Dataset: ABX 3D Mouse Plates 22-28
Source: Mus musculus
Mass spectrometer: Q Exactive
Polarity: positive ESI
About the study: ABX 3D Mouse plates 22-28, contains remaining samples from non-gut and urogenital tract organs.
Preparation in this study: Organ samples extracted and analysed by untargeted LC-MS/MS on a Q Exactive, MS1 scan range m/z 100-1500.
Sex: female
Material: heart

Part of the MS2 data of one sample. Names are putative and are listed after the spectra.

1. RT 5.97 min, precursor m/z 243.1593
top (> 60 %): 81.0701 [C6H9+] 95.0494 [C6H7O+] 131.0858 [C10H11+] 145.1012 [C11H13+] 147.1170 [C11H15+] 159.1174 [C12H15+]
high (25–60 %): 67.0547 [C5H7+] 91.0545 [C7H7+] 93.0700 [C7H9+] 95.0856 [C7H11+] 105.0699 [C8H9+] 107.0857 [C8H11+] 116.9722 117.0700 [C9H9+] 119.0854 [C9H11+] 133.1012 [C10H13+] 151.1118 [C10H15O+] 157.1015 [C12H13+] 169.1020 173.1328 175.1121 [C12H15O+] 193.1223 [C12H17O2+] 210.8843 233.9010
mid (5–25 %): 79.0546 [C6H7+] 121.1014 [C9H13+] 123.1167 [C9H15+] 187.1482
2. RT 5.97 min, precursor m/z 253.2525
top (> 60 %): 57.0704 [C4H9+] 71.0859 [C5H11+] 81.0701 [C6H9+] 95.0856 [C7H11+]
high (25–60 %): 67.0547 [C5H7+] 69.0702 [C5H9+] 83.0858 [C6H11+] 85.1014 [C6H13+] 109.1013 [C8H13+] 123.1170 [C9H15+] 141.1276 [C9H17O+] 253.2525 [precursor]
mid (5–25 %): 55.0549 [C4H7+] 59.0496 [C3H7O+] 73.0652 [C4H9O+] 85.0650 [C5H9O+] 93.0701 [C7H9+] 97.1014 [C7H13+] 107.0858 [C8H11+] 111.1168 [C8H15+] 133.1014 137.1329 [C10H17+] 155.1433 [C10H19O+] 230.8923 235.2428 [C17H31+]
low (≤ 5 %): 91.0544 127.1119 217.1952
3. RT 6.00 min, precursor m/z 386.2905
top (> 60 %): 291.1958 [C18H27O3+] 386.2911 [precursor]
high (25–60 %): 95.0855 [C7H11+] 111.0807 [C7H11O+] 137.0961 [C9H13O+] 273.1851 [C18H25O2+] 305.2111 [C19H29O3+] 323.2209 [C19H31O4+]
mid (5–25 %): 55.0182 [C3H3O+] 60.0449 67.0546 [C5H7+] 71.0859 [C5H11+] 79.0544 [C6H7+] 81.0700 [C6H9+] 83.0855 [C6H11+] 91.0544 [C7H7+] 93.0698 [C7H9+] 99.0804 [C6H11O+] 107.0856 [C8H11+] 119.0853 [C9H11+] 131.0857 [C10H11+] 135.0800 [C9H11O+] 165.0909 [C10H13O2+] 175.1115 [C12H15O+] 181.1224 [C11H17O2+] 217.1959 300.2973 309.2403
4. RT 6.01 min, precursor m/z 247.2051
top (> 60 %): 247.2060 [precursor]
mid (5–25 %): 67.0546 [C5H7+] 79.0545 [C6H7+] 81.0702 [C6H9+] 93.0699 [C7H9+] 95.0857 [C7H11+] 107.0855 [C8H11+] 109.1014 [C8H13+] 121.1015 [C9H13+] 124.0872 131.0858 [C10H11+] 133.1015 [C10H13+] 135.1171 [C10H15+] 145.1015 [C11H13+] 173.1335 [C13H17+] 229.1946 [C17H25+]
low (≤ 5 %): 69.0703 [C5H9+] 71.0861 [C5H11+] 91.0544 [C7H7+] 99.0806 [C6H11O+] 105.0698 [C8H9+] 117.0698 [C9H9+] 119.0859 [C9H11+] 147.1167 [C11H15+] 149.0961 [C10H13O+] 151.1122 [C10H15O+] 159.1169 [C12H15+] 219.2112 [C16H27+]
5. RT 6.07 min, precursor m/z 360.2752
top (> 60 %): 67.0547 [C5H7+] 81.0702 [C6H9+] 95.0857 [C7H11+]
high (25–60 %): 55.0548 [C4H7+] 69.0703 [C5H9+] 71.0858 [C5H11+] 79.0546 [C6H7+] 83.0857 [C6H11+] 91.0543 [C7H7+] 93.0700 [C7H9+] 95.0493 [C6H7O+] 105.0699 [C8H9+] 107.0856 [C8H11+] 109.1011 [C8H13+] 113.0962 [C7H13O+] 117.0699 [C9H9+] 119.0859 [C9H11+] 121.1015 [C9H13+] 131.0857 [C10H11+] 133.1014 [C10H13+] 139.1122 [C9H15O+] 145.1011 [C11H13+] 149.0964 [C10H13O+] 173.1175 [C9H17O3+]
mid (5–25 %): 97.1014 [C7H13+] 99.0806 [C6H11O+] 125.0964 [C8H13O+] 163.1117 [C11H15O+]
6. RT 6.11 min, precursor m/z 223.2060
top (> 60 %): 141.1275 [C9H17O+]
high (25–60 %): 81.0701 [C6H9+] 95.0856 [C7H11+] 223.2059 [precursor]
mid (5–25 %): 55.0548 [C4H7+] 57.0340 [C3H5O+] 57.0704 [C4H9+] 67.0547 [C5H7+] 69.0703 [C5H9+] 83.0857 [C6H11+] 85.1014 [C6H13+] 93.0700 [C7H9+] 97.1014 [C7H13+] 107.0857 [C8H11+] 109.1012 [C8H13+] 113.0962 [C7H13O+] 121.1013 [C9H13+] 123.1169 [C9H15+] 125.0962 [C8H13O+] 135.1168 [C10H15+]
low (≤ 5 %): 55.0184 71.0496 71.0859 79.0544 [C6H7+] 85.0650 142.1313 155.1432 205.1950
7. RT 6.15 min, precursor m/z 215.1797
top (> 60 %): 215.1797 [precursor]
high (25–60 %): 131.0859 [C10H11+]
mid (5–25 %): 81.0701 [C6H9+] 91.0541 [C7H7+] 93.0697 [C7H9+] 95.0854 [C7H11+] 105.0700 [C8H9+] 117.0700 [C9H9+] 119.0856 [C9H11+] 121.1011 [C9H13+] 133.1008 [C10H13+] 145.1015 [C11H13+] 159.1174 [C12H15+] 173.1330 [C13H17+] 187.1481 [C14H19+]
low (≤ 5 %): 55.0547 [C4H7+] 67.0546 [C5H7+] 79.0545 [C6H7+] 84.9598 91.9100 107.0856 [C8H11+] 109.1014 [C8H13+] 115.9642 133.9302 147.1169 [C11H15+] 155.0862 171.1169 [C13H15+] 173.0956
8. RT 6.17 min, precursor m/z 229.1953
top (> 60 %): 67.0546 [C5H7+] 109.1013 [C8H13+] 229.1949 [precursor]
mid (5–25 %): 57.0340 81.0701 [C6H9+] 91.0543 [C7H7+] 91.9104 95.0858 [C7H11+] 105.0702 [C8H9+] 117.0698 [C9H9+] 119.0854 [C9H11+] 131.0858 [C10H11+] 137.0961 145.1013 [C11H13+] 155.1067 159.1170 [C12H15+] 173.1172 173.1326 [C13H17+] 187.1488 [C14H19+]
low (≤ 5 %): 69.0701 71.0857 [C5H11+] 76.0948 83.0858 [C6H11+] 87.0437 93.0701 [C7H9+] 107.0855 121.1009 [C9H13+] 135.1159
9. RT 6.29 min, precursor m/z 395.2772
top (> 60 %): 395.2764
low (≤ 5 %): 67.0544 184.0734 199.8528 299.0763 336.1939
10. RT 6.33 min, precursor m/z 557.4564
top (> 60 %): 557.4570 [precursor]
high (25–60 %): 81.0701 [C6H9+] 95.0857 [C7H11+] 119.0856 [C9H11+]
mid (5–25 %): 55.0547 [C4H7+] 67.0546 [C5H7+] 69.0703 [C5H9+] 83.0858 [C6H11+] 91.0543 [C7H7+] 93.0700 [C7H9+] 97.1013 [C7H13+] 105.0700 [C8H9+] 107.0855 [C8H11+] 109.1013 [C8H13+] 121.1012 [C9H13+] 123.1170 [C9H15+] 131.0857 [C10H11+] 133.1011 [C10H13+] 135.1166 [C10H15+] 145.1015 [C11H13+] 147.1172 [C11H15+] 159.1172 [C12H15+] 161.1328 [C12H17+] 173.1325 [C13H17+] 175.1490 [C13H19+] 187.1483 [C14H19+] 189.1642 [C14H21+] 201.1638 [C15H21+]
11. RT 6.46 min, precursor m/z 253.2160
top (> 60 %): 57.0704 [C4H9+] 81.0701 [C6H9+] 95.0856 [C7H11+] 109.1012 [C8H13+]
high (25–60 %): 67.0546 [C5H7+] 69.0703 [C5H9+] 83.0856 [C6H11+] 93.0699 [C7H9+] 127.1118 [C8H15O+]
mid (5–25 %): 55.0548 [C4H7+] 79.0543 [C6H7+] 91.0543 [C7H7+] 97.1012 [C7H13+] 105.0705 [C8H9+] 107.0857 [C8H11+] 111.1170 [C8H15+] 113.0962 [C7H13O+] 119.0856 [C9H11+] 121.1012 [C9H13+] 123.1169 [C9H15+] 133.1010 [C10H13+] 135.1170 [C10H15+] 147.1166 207.2103 [C15H27+] 217.1953 [C16H25+] 230.8921 235.2060 [C16H27O+] 253.2163 [precursor]
12. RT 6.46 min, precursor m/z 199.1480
top (> 60 %): 199.1482 [precursor]
high (25–60 %): 74.0967 117.9596 157.1013 [C12H13+]
mid (5–25 %): 69.0702 [C5H9+] 91.0544 [C7H7+] 100.0758 115.9643 128.9505 129.0701 [C10H9+] 131.0856 [C10H11+] 135.9701 143.0855 [C11H11+] 167.0909 171.1167 [C13H15+] 176.0961
low (≤ 5 %): 67.0544 [C5H7+] 81.0702 [C6H9+] 83.0858 [C6H11+] 93.0700 [C7H9+] 116.9616 119.0856 [C9H11+] 131.0001 134.9723 141.0573 145.1011 [C11H13+] 150.0622 185.1010
13. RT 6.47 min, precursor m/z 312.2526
top (> 60 %): 312.2529 [precursor]
high (25–60 %): 60.0449 [C2H6NO+]
mid (5–25 %): 55.0548 [C4H7+] 67.0546 [C5H7+] 69.0702 [C5H9+] 71.0858 [C5H11+] 81.0701 [C6H9+] 83.0857 [C6H11+] 95.0856 [C7H11+] 97.1012 [C7H13+] 99.0805 [C6H11O+] 107.0857 [C8H11+] 109.1013 [C8H13+] 114.1278 [C7H16N+] 121.1011 [C9H13+] 123.1168 [C9H15+] 133.1012 [C10H13+] 135.1168 [C10H15+] 147.1169 [C11H15+] 154.1227 [C9H16NO+] 217.1955 [C16H25+] 235.2057 [C16H27O+] 252.2321 [C16H30NO+] 270.2426 [C16H32NO2+] 294.2424 [C18H32NO2+]
low (≤ 5 %): 111.1168 [C8H15+] 113.0961 [C7H13O+] 119.0854 [C9H11+]
14. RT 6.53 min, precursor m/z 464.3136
top (> 60 %): 292.2997 [C20H38N+] 310.3099 [C20H40NO+]
high (25–60 %): 464.3124 [precursor]
mid (5–25 %): 81.0701 [C6H9+] 83.0857 [C6H11+] 84.0812 [C5H10N+] 86.0967 95.0856 [C7H11+] 155.0107 [C3H8O5P+] 184.0738 293.3022 311.3123 446.3047 [C23H45NO5P+]
low (≤ 5 %): 55.0547 58.0547 62.0604 67.0546 69.0703 87.1225 98.9843 [H4O4P+] 101.9149 122.8970 258.0024 292.1555 355.1309
15. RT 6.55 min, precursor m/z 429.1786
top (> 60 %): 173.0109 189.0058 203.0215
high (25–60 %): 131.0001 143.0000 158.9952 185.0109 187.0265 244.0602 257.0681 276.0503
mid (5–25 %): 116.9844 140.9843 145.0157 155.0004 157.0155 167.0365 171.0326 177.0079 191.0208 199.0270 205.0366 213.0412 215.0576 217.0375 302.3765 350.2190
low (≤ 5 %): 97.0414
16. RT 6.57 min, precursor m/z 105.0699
top (> 60 %): 105.0700 [precursor]
mid (5–25 %): 53.0391 [C4H5+] 79.0545 [C6H7+] 103.0543
low (≤ 5 %): 60.0813 64.9277 65.0390 [C5H5+] 81.0339 95.0491
17. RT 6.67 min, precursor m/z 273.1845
top (> 60 %): 245.1902 [C17H25O+] 273.1851 [precursor]
mid (5–25 %): 71.0860 [C5H11+] 99.0804 [C6H11O+] 131.0856 [C10H11+] 137.0965 [C9H13O+] 145.1007 [C11H13+] 147.1170 [C11H15+] 171.1170 [C13H15+] 175.1117 [C12H15O+] 246.1947 255.1753 [C18H23O+]
low (≤ 5 %): 67.0547 81.0702 93.0700 95.0861 105.0697 [C8H9+] 117.0701 119.0855 [C9H11+] 133.1009 143.0858 147.0804 157.1008 159.1168 [C12H15+] 177.1280 189.1272 199.1483 227.1782
18. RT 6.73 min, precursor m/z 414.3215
top (> 60 %): 414.3214 [precursor]
mid (5–25 %): 60.0449 [C2H6NO+] 67.0546 [C5H7+] 69.0702 [C5H9+] 81.0701 [C6H9+] 95.0856 [C7H11+] 109.1010 [C8H13+] 133.1015 [C10H13+] 142.1593 [C9H20N+] 245.2260 263.2375 [C18H31O+] 280.2629 [C18H34NO+] 372.3102 [C21H42NO4+]
low (≤ 5 %): 57.0340 [C3H5O+] 57.0705 [C4H9+] 83.0854 [C6H11+] 97.1012 [C7H13+] 112.1103 119.0857 [C9H11+] 121.1011 [C9H13+] 123.1168 [C9H15+] 135.1161 [C10H15+] 147.1169 [C11H15+] 154.1225 [C9H16NO+] 161.1328 [C12H17+] 184.0743 354.2994 [C21H40NO3+] 369.2298
19. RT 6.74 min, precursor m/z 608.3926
top (> 60 %): 184.0735 [C5H15NO4P+]
high (25–60 %): 104.1071 [C5H14NO+]
mid (5–25 %): 86.0967 [C5H12N+]
low (≤ 5 %): 74.9894 91.9135 162.0442 166.9983 185.0769 317.0550 426.7517
20. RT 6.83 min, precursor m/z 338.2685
top (> 60 %): 338.2695 [precursor]
high (25–60 %): 67.0546 [C5H7+] 81.0701 [C6H9+] 95.0856 [C7H11+] 296.2589 [C18H34NO2+]
mid (5–25 %): 55.0547 [C4H7+] 60.0449 [C2H6NO+] 69.0703 [C5H9+] 79.0545 [C6H7+] 83.0856 [C6H11+] 93.0699 [C7H9+] 100.1121 [C6H14N+] 107.0854 [C8H11+] 109.1012 [C8H13+] 121.1012 [C9H13+] 123.1167 [C9H15+] 135.1167 [C10H15+] 149.1326 [C11H17+] 154.1228 [C9H16NO+] 261.2212 [C18H29O+] 278.2481 [C18H32NO+]
low (≤ 5 %): 97.1012 [C7H13+] 112.1120 [C7H14N+] 137.1325 [C10H17+] 159.1177 [C12H15+] 166.1590 [C11H20N+] 173.1330 [C13H17+] 279.2315 [C18H31O2+]
21. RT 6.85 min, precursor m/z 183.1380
top (> 60 %): 71.0131 [C3H3O2+] 183.1380 [precursor]
high (25–60 %): 113.0597 [C6H9O2+]
mid (5–25 %): 55.0547 [C4H7+] 57.0704 [C4H9+] 67.0546 [C5H7+] 68.9974 [C3HO2+] 69.0702 [C5H9+] 81.0700 [C6H9+] 95.0855 [C7H11+] 99.0441 [C5H7O2+] 118.9674 127.0754 [C7H11O2+]
low (≤ 5 %): 57.0340 71.0495 [C4H7O+] 71.0858 [C5H11+] 79.0544 [C6H7+] 81.0337 [C5H5O+] 83.0493 [C5H7O+] 83.0856 86.0965 93.0699 [C7H9+] 95.0492 97.0648 [C6H9O+] 97.1012 [C7H13+] 121.1012 141.0910 141.9834
22. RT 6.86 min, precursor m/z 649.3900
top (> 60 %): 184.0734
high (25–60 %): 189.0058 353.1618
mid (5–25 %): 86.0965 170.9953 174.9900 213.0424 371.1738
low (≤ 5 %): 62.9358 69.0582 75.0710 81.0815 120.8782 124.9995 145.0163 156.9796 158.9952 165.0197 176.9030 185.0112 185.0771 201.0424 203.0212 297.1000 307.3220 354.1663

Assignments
1 (243.1593): Tentative composition C13H23O4+.
2 (253.2525): The ion is C17H33O+. Class: Fatty Acyls.
3 (386.2905): The ion is C21H40NO5+.
4 (247.2051): The ion is C17H27O+. Estimated probability 1.00.
5 (360.2752): Likely formula C19H34O5 ([M+NH4]+, ion C19H38NO5+). Estimated probability 0.93.
6 (223.2060): The ion is C15H27O+.
7 (215.1797): The ion is C16H23+. Estimated probability 1.00.
8 (229.1953): The ion is C17H25+.
9 (395.2772): Unknown.
10 (557.4564): The ion is C36H61O4+. Estimated probability 1.00.
11 (253.2160): The ion is C16H29O2+.
12 (199.1480): The ion is C15H19+. This ion alone may not settle the call. Estimated probability 0.95.
13 (312.2526): The ion is C18H34NO3+. Estimated probability 0.97.
14 (464.3136): Level 3: related to LPE O-16:1, with +C2H2 (+26.0157 Da). Formula C23H46NO6P, [M+H]+. Suggests C2H2 more (two carbons and a double bond). The scaffold is a hypothesis.
15 (429.1786): Not annotated.
16 (105.0699): The ion is C8H9+.
17 (273.1845): The ion is C18H25O2+. Estimated probability 1.00.
18 (414.3215): The ion is C23H44NO5+.
19 (608.3926): The ion is C30H59NO9P+.
20 (338.2685): The ion is C20H36NO3+.
21 (183.1380): Likely formula C11H18O2 ([M+H]+, ion C11H19O2+). Estimated probability 0.96.
Structure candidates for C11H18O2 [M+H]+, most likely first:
  2-hexyl-2,3-dihydropyran-4-one, CCCCCCC1CC(=O)C=CO1: 18%
  4-hexyl-3-hydroxycyclopent-2-en-1-one, CCCCCCC1CC(=O)C=C1O: 4%
  3-methyl-2-pentyl-2,3-dihydropyran-4-one, CCCCCC1OC=CC(=O)C1C: 4%
  2-methyl-2-pentyl-3H-pyran-4-one, CCCCCC1(C)CC(=O)C=CO1: 4%
  not listed: 70%
22 (649.3900): No confident match or formula.
